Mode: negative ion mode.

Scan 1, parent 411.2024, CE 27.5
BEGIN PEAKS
[59.0138, 100%] = C2H3O2-
[61.9883, 2%]
[71.0138, 19%] = C3H3O2-
[73.0294, 18%] = C3H5O2-
[83.0139, 5%] = C4H3O2-
[85.0294, 5%] = C4H5O2-
[89.0244, 6%] = C3H5O3-
[96.9601, 15%]
[101.0244, 19%] = C4H5O3-
[113.0244, 9%] = C5H5O3-
[119.0349, 2%]
[137.0972, 7%] = C9H13O-
[161.0455, 3%]
END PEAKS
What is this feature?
C21H31O8-; most likely C21H32O8 as [M-H]-. No structure assigned.
Possible structures for C21H32O8 [M-H]- (probability): CC(=O)OCC1OC(OC(C)C=CC2C(C)=CC(=O)CC2(C)C)C(O)C(O)C1O, p=29% | CC(=O)OC1C(OC(C)C=CC2C(C)=CC(=O)CC2(C)C)OC(CO)C(O)C1O (in silico), p=3% | not listed, p=68%

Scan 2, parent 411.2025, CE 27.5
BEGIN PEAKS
[59.0138, 100%] = C2H3O2-
[61.9883, 6%]
[71.0138, 23%] = C3H3O2-
[73.0294, 18%] = C3H5O2-
[83.0138, 7%] = C4H3O2-
[83.0502, 6%] = C5H7O-
[85.0295, 5%] = C4H5O2-
[89.0243, 8%] = C3H5O3-
[96.9601, 9%]
[101.0244, 23%] = C4H5O3-
[113.0245, 11%] = C5H5O3-
[119.0352, 3%]
[137.0972, 6%] = C9H13O-
[161.0454, 4%]
END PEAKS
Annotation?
C21H31O8-; most likely C21H32O8 as [M-H]-. No structure assigned.
Possible structures for C21H32O8 [M-H]- (probability): CC(=O)OCC1OC(OC(C)C=CC2C(C)=CC(=O)CC2(C)C)C(O)C(O)C1O, p=29% | CC(=O)OC1C(OC(C)C=CC2C(C)=CC(=O)CC2(C)C)OC(CO)C(O)C1O (in silico), p=3% | not listed, p=68%

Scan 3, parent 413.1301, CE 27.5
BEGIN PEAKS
[59.0138, 10%] = C2H3O2-
[60.9931, 15%] = CHO3-
[71.0138, 6%] = C3H3O2-
[85.0294, 4%] = C4H5O2-
[88.9881, 100%] = C2HO4-
[89.0242, 5%] = C3H5O3-
[96.9599, 4%]
[101.0244, 4%]
[113.0245, 2%]
[119.0349, 2%]
[323.1348, 25%] = C13H23O9- (loss of C2H2O4)
[324.1365, 3%]
END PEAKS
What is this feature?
Precursor ion composition C15H25O13-; no structure assigned.

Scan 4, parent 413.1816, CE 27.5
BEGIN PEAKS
[59.0137, 8%] = C2H3O2-
[60.9932, 14%] = CHO3-
[61.9883, 4%]
[88.9881, 100%] = C2HO4-
[97.0658, 2%]
[111.0816, 2%]
[125.0971, 12%] = C8H13O-
[127.0766, 3%]
[129.0924, 19%] = C7H13O2-
[141.0923, 14%] = C8H13O2-
[167.1078, 3%]
[199.1339, 3%]
[291.1978, 4%]
[323.2222, 8%]
END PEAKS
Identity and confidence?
Best ion formula, uncertain: C20H29O9-.

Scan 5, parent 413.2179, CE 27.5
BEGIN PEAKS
[59.0138, 100%] = C2H3O2-
[61.9884, 2%]
[71.0138, 3%]
[89.0244, 3%]
[101.0244, 2%]
END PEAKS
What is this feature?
Composition C21H33O8-; not identified further.

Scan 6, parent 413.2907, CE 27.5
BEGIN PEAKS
[59.0138, 100%] = C2H3O2-
[229.0862, 2%]
END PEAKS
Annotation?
C23H41O6-; most likely C23H42O6 as [M-H]-. No structure assigned.

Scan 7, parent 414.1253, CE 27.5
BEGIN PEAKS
[57.0345, 16%] = C3H5O-
[59.0138, 17%] = C2H3O2-
[61.9883, 100%]
[71.0138, 5%] = C3H3O2-
[85.0295, 7%] = C4H5O2-
[89.0247, 3%]
[96.9601, 2%]
[99.0452, 17%] = C5H7O2-
[101.0244, 10%] = C4H5O3-
[125.0245, 5%] = C6H5O3-
[207.0872, 7%] = C8H15O6-
[249.0991, 3%]
[351.1296, 12%]
END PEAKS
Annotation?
Level 4: C14H24NO13-.

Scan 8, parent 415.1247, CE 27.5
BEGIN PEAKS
[59.0138, 26%] = C2H3O2-
[71.0139, 18%] = C3H3O2-
[75.0087, 14%] = C2H3O3-
[85.0295, 40%] = C4H5O2-
[99.0088, 9%] = C4H3O3-
[113.0245, 15%] = C5H5O3-
[121.0296, 88%] = C7H5O2-
[134.0376, 31%] = C8H6O2-•
[149.0611, 11%] = C9H9O2-
[165.0193, 47%] = C8H5O4-
[178.0274, 11%] = C9H6O4-•
[191.0562, 39%] = C7H11O6-
[193.0506, 63%] = C10H9O4-
[249.0615, 100%] = C9H13O8-
END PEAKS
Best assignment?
C18H23O11-; most likely C18H24O11 as [M-H]-. No structure assigned.

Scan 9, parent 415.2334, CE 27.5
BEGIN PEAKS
[59.0138, 100%] = C2H3O2-
[61.9882, 6%]
[75.0087, 9%] = C2H3O3-
[80.0269, 3%]
[97.0660, 3%]
[103.0038, 5%] = C3H3O4-
[125.0969, 3%]
[153.0914, 3%]
[169.0864, 4%]
[191.1078, 5%] = C12H15O2-
[207.1017, 3%]
[209.1175, 4%]
[268.1314, 21%] = C14H20O5-•
[269.1369, 4%]
END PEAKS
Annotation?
Composition C21H35O8-; not identified further.

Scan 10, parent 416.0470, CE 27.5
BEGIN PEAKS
[57.0345, 9%] = C3H5O-
[59.0138, 5%] = C2H3O2-
[61.9882, 3%]
[85.0295, 82%] = C4H5O2-
[108.0218, 4%]
[129.0193, 5%] = C5H5O4-
[135.0454, 3%]
[147.0297, 5%] = C5H7O5-
[152.0116, 8%]
[191.0196, 100%] = C6H7O7-
[192.0231, 3%]
[209.0302, 4%]
[223.0462, 4%]
[353.0521, 7%]
END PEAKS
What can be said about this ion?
C15H14NO13- fits the precursor and fragments; [M-H]- of C15H15NO13. Structure not assigned.

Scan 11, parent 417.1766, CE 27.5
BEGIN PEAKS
[59.0138, 100%] = C2H3O2-
[61.9883, 9%]
[71.0138, 31%] = C3H3O2-
[73.0294, 10%] = C3H5O2-
[83.0138, 4%]
[85.0295, 16%] = C4H5O2-
[99.0088, 4%]
[101.0244, 19%] = C4H5O3-
[113.0245, 14%] = C5H5O3-
[139.0764, 4%] = C8H11O2-
[159.0298, 4%]
[161.0455, 39%] = C6H9O5-
[165.0918, 4%]
[357.1552, 26%] = C17H25O8- (loss of C2H4O2)
END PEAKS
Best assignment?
Composition C19H29O10-; not identified further.

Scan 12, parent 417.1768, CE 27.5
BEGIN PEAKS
[59.0138, 100%] = C2H3O2-
[61.9882, 4%]
[71.0138, 24%] = C3H3O2-
[73.0294, 5%] = C3H5O2-
[85.0295, 11%] = C4H5O2-
[89.0244, 20%] = C3H5O3-
[101.0243, 16%] = C4H5O3-
[113.0245, 12%] = C5H5O3-
[119.0349, 9%] = C4H7O4-
[161.0455, 19%] = C6H9O5-
[177.0921, 7%] = C11H13O2-
[179.0560, 7%] = C6H11O6-
[357.1552, 30%] = C17H25O8- (loss of C2H4O2)
[417.1759, 5%] = precursor
END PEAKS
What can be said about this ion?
Composition C19H29O10-; not identified further.

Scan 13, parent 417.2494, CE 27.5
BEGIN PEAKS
[59.0138, 100%] = C2H3O2-
[61.9883, 2%]
[157.8633, 2%]
END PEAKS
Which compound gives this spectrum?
Composition C21H37O8-; not identified further.

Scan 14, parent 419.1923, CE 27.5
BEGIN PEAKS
[59.0138, 100%] = C2H3O2-
[61.9883, 7%]
[71.0138, 4%] = C3H3O2-
[85.0295, 4%] = C4H5O2-
[89.0243, 3%]
[101.0243, 3%]
[103.0036, 5%] = C3H3O4-
[243.1238, 4%] = C12H19O5-
[359.1708, 2%]
[419.1965, 3%] = precursor
END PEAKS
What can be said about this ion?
Composition C19H31O10-; not identified further.

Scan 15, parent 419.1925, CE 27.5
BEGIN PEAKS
[59.0138, 62%] = C2H3O2-
[61.9883, 16%]
[71.0138, 72%] = C3H3O2-
[73.0295, 26%] = C3H5O2-
[85.0295, 76%] = C4H5O2-
[99.0088, 100%] = C4H3O3-
[101.0244, 55%] = C4H5O3-
[113.0246, 26%] = C5H5O3-
[161.0455, 40%] = C6H9O5-
[191.0199, 23%] = C6H7O7-
[223.0456, 17%] = C7H11O8-
[319.1761, 89%] = C15H27O7-
[377.1817, 35%] = C17H29O9- (loss of C2H2O)
[419.1924, 70%] = precursor
END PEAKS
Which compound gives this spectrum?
Composition C19H31O10-; not identified further.

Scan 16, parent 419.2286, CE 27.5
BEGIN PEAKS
[59.0138, 20%] = C2H3O2-
[87.0451, 100%] = C4H7O2-
END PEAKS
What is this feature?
Composition C20H35O9-; not identified further.

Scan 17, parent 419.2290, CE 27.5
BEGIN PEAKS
[59.0138, 54%] = C2H3O2-
[61.9883, 2%]
[87.0452, 100%] = C4H7O2-
END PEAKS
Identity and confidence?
Composition C20H35O9-; not identified further.

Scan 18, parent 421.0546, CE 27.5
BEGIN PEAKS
[57.0345, 24%] = C3H5O-
[59.0138, 34%] = C2H3O2-
[71.0138, 15%] = C3H3O2-
[83.0139, 19%] = C4H3O2-
[85.0295, 100%] = C4H5O2-
[96.9601, 39%]
[111.0088, 16%] = C5H3O3-
[129.0194, 57%] = C5H5O4-
[135.0452, 56%] = C8H7O2-
[143.0351, 14%] = C6H7O4-
[179.0349, 23%] = C9H7O4-
[191.0193, 14%] = C6H7O7-
[205.0353, 18%] = C7H9O7-
[241.0021, 31%]
END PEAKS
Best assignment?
Composition C16H18ClO11-; not identified further.

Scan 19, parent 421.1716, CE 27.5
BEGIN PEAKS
[57.0345, 100%] = C3H5O-
[59.0138, 84%] = C2H3O2-
[71.0138, 34%] = C3H3O2-
[73.0294, 23%] = C3H5O2-
[83.0138, 11%] = C4H3O2-
[85.0294, 25%] = C4H5O2-
[89.0245, 17%] = C3H5O3-
[99.0452, 86%] = C5H7O2-
[101.0244, 46%] = C4H5O3-
[113.0244, 14%] = C5H5O3-
[123.0452, 14%] = C7H7O2-
[125.0245, 33%] = C6H5O3-
[135.0452, 34%] = C8H7O2-
[179.0348, 19%] = C9H7O4-
END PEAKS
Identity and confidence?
C18H29O11-; most likely C18H30O11 as [M-H]-. No structure assigned.

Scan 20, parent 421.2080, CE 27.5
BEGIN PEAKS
[59.0138, 28%] = C2H3O2-
[61.9883, 7%]
[71.0138, 48%] = C3H3O2-
[85.0295, 7%] = C4H5O2-
[89.0245, 10%] = C3H5O3-
[101.0244, 8%] = C4H5O3-
[113.0246, 6%] = C5H5O3-
[165.1283, 8%] = C11H17O-
[183.1389, 6%] = C11H19O2-
[209.1183, 6%] = C12H17O3-
[227.1288, 19%] = C12H19O4-
[245.1396, 5%] = C12H21O5-
[389.1821, 7%] = C18H29O9- (loss of CH4O)
[421.2077, 100%] = precursor
END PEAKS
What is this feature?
Composition C19H33O10-; not identified further.

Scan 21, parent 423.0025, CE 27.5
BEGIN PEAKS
[59.0138, 4%]
[61.9883, 19%]
[78.9591, 2%]
[269.9800, 7%]
[285.0040, 11%]
[297.9753, 32%]
[298.9789, 3%]
[312.9989, 60%]
[314.0027, 5%]
[328.0223, 67%]
[329.0255, 7%]
[343.0456, 100%] = C17H11O8- (loss of SO3)
[344.0483, 8%]
[423.0021, 5%] = precursor
END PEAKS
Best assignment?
Composition C17H11O11S-; not identified further. Class: Tannins.

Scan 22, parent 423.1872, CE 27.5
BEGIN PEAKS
[57.0345, 100%] = C3H5O-
[59.0138, 85%] = C2H3O2-
[71.0138, 17%] = C3H3O2-
[73.0294, 7%] = C3H5O2-
[83.0139, 5%] = C4H3O2-
[85.0294, 10%] = C4H5O2-
[99.0452, 85%] = C5H7O2-
[101.0244, 37%] = C4H5O3-
[113.0245, 7%] = C5H5O3-
[125.0245, 25%] = C6H5O3-
[161.0453, 6%] = C6H9O5-
[279.1447, 26%] = C12H23O7-
[321.1569, 2%]
[423.1877, 4%] = precursor
END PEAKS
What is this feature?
Composition C18H31O11-; not identified further. Class: Saccharolipids.

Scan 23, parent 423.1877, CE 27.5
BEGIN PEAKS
[57.0345, 81%] = C3H5O-
[59.0138, 100%] = C2H3O2-
[71.0138, 28%] = C3H3O2-
[85.0295, 59%] = C4H5O2-
[96.9601, 22%]
[99.0452, 64%] = C5H7O2-
[101.0244, 27%] = C4H5O3-
[111.0817, 20%] = C7H11O-
[125.0244, 26%] = C6H5O3-
[129.0192, 15%] = C5H5O4-
[135.0451, 31%] = C8H7O2-
[179.0345, 15%] = C9H7O4-
[279.1442, 19%]
[387.1651, 17%]
END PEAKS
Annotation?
Composition C18H31O11-; not identified further. Class: Saccharolipids.

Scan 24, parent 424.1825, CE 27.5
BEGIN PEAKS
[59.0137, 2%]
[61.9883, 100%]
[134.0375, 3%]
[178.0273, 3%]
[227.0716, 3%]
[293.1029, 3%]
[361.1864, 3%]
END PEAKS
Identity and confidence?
Composition C17H30NO11-; not identified further.

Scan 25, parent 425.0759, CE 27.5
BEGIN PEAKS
[59.0138, 3%]
[79.9573, 9%]
[95.9523, 5%]
[96.9601, 100%] = HO4S-
[138.9703, 4%]
[225.0070, 2%]
[241.0024, 11%] = C6H9O8S-
[425.0757, 61%] = precursor
END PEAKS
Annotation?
C15H21O12S-; most likely C15H22O12S as [M-H]-. No structure assigned. Class: Organooxygen compounds.
Possible structures for C15H22O12S [M-H]- (probability): COc1cc(OC2OC(COS(=O)(=O)O)C(O)C(O)C2O)cc(OC)c1OC, p=31% | not listed, p=69%

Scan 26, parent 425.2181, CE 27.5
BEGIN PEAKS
[59.0138, 8%] = C2H3O2-
[61.9883, 23%]
[71.0138, 21%] = C3H3O2-
[72.9931, 5%] = C2HO3-
[115.0037, 3%]
[153.1285, 3%]
[181.1235, 2%]
[197.1181, 2%]
[207.1390, 2%]
[247.2071, 3%]
[291.1964, 20%] = C18H27O3-
[307.1913, 2%]
[309.2070, 100%] = C18H29O4-
[310.2104, 9%]
END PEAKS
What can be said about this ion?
Composition C22H33O8-; not identified further.

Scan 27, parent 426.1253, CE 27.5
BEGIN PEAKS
[57.0345, 64%] = C3H5O-
[59.0138, 11%] = C2H3O2-
[61.9883, 100%]
[69.9363, 4%]
[71.0138, 13%] = C3H3O2-
[85.0295, 3%]
[96.9601, 24%]
[99.0452, 59%] = C5H7O2-
[101.0244, 18%] = C4H5O3-
[125.0245, 34%] = C6H5O3-
[143.0352, 3%]
[161.0455, 27%] = C6H9O5-
[338.0869, 2%]
[426.1241, 3%] = precursor
END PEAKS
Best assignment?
Precursor ion composition C15H24NO13-; no structure assigned.

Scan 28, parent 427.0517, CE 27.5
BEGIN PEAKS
[57.0345, 9%] = C3H5O-
[59.0138, 20%] = C2H3O2-
[60.9932, 10%] = CHO3-
[61.9883, 7%]
[71.0138, 11%] = C3H3O2-
[85.0295, 79%] = C4H5O2-
[88.9880, 54%] = C2HO4-
[89.0246, 7%] = C3H5O3-
[101.0246, 7%] = C4H5O3-
[147.0300, 7%] = C5H7O5-
[191.0197, 100%] = C6H7O7-
[235.1183, 5%]
[367.1595, 15%]
[367.1977, 12%]
END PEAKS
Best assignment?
C17H15O13-; most likely C17H16O13 as [M-H]-. No structure assigned.

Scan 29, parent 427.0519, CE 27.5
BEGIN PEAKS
[57.0345, 9%] = C3H5O-
[59.0138, 15%] = C2H3O2-
[61.9883, 45%]
[71.0138, 11%] = C3H3O2-
[85.0295, 75%] = C4H5O2-
[88.9880, 14%] = C2HO4-
[96.9601, 75%]
[112.9881, 6%] = C4HO4-
[119.0503, 7%] = C8H7O-
[129.0195, 7%] = C5H5O4-
[163.0399, 7%] = C9H7O3-
[191.0197, 100%] = C6H7O7-
[239.0564, 13%] = C11H11O6-
[339.0479, 11%]
END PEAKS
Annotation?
Composition C17H15O13-; not identified further.

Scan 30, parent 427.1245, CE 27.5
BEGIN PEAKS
[57.0345, 51%] = C3H5O-
[59.0138, 24%] = C2H3O2-
[71.0138, 9%] = C3H3O2-
[73.0294, 12%] = C3H5O2-
[96.9601, 17%]
[99.0452, 32%] = C5H7O2-
[101.0244, 18%] = C4H5O3-
[121.0295, 100%] = C7H5O2-
[123.0453, 9%] = C7H7O2-
[125.0245, 22%] = C6H5O3-
[135.0453, 9%] = C8H7O2-
[143.0351, 4%]
[163.0404, 4%]
[305.0872, 6%]
END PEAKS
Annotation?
C19H23O11-; most likely C19H24O11 as [M-H]-. No structure assigned.
Possible structures for C19H24O11 [M-H]- (probability): CC(O)(CC(=O)O)CC(=O)OCC1OC(OC(=O)c2ccccc2)C(O)C(O)C1O (in silico), p=19% | not listed, p=81%

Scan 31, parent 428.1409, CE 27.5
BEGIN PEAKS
[57.0345, 16%] = C3H5O-
[59.0138, 12%] = C2H3O2-
[61.9883, 100%]
[71.0138, 2%]
[85.0294, 3%]
[96.9601, 3%]
[99.0452, 16%] = C5H7O2-
[101.0243, 6%] = C4H5O3-
[125.0244, 5%] = C6H5O3-
[134.0374, 3%]
[193.0511, 6%] = C10H9O4-
[221.1029, 5%] = C9H17O6-
[263.1138, 3%]
[365.1449, 13%]
END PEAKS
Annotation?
Level 4: C15H26NO13-.

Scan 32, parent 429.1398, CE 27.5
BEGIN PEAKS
[57.0345, 3%]
[59.0138, 10%] = C2H3O2-
[71.0138, 6%] = C3H3O2-
[85.0295, 7%] = C4H5O2-
[89.0244, 4%] = C3H5O3-
[96.9601, 5%]
[101.0243, 4%]
[134.0374, 98%] = C8H6O2-•
[137.0245, 9%] = C7H5O3-
[149.0608, 43%] = C9H9O2-
[161.0457, 4%]
[178.0272, 35%] = C9H6O4-•
[193.0506, 53%] = C10H9O4-
[429.1397, 100%] = precursor
END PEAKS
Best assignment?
C19H25O11-; most likely C19H26O11 as [M-H]-. No structure assigned.
Possible structures for C19H26O11 [M-H]- (probability): Regaloside F, COc1cc(C=CC(=O)OCC(O)COC2OC(CO)C(O)C(O)C2O)ccc1O, p=4% | COc1cc(C=CC(=O)O)ccc1OC(CO)COC1OC(CO)C(O)C(O)C1O (in silico), p=4% | COc1ccc(C=CC(=O)OCC(O)COC2OC(CO)C(O)C(O)C2O)cc1O (in silico), p=3% | not listed, p=89%

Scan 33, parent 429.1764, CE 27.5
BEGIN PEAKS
[57.0344, 14%] = C3H5O-
[59.0138, 100%] = C2H3O2-
[61.9883, 33%]
[71.0138, 20%] = C3H3O2-
[85.0295, 11%] = C4H5O2-
[89.0244, 16%] = C3H5O3-
[101.0245, 11%] = C4H5O3-
[113.0246, 10%] = C5H5O3-
[135.0451, 12%] = C8H7O2-
[161.0245, 31%] = C9H5O3-
[161.0970, 12%] = C11H13O-
[187.1128, 17%] = C13H15O-
[223.1338, 60%] = C13H19O3-
[267.1235, 65%] = C14H19O5-
END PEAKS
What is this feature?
Composition C20H29O10-; not identified further.

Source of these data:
Source given for the study: Begonia cucullata
MS platform: Q Exactive
Study: Reference metabolome of Begonia cucullata, several tissues, redundant spectra removed
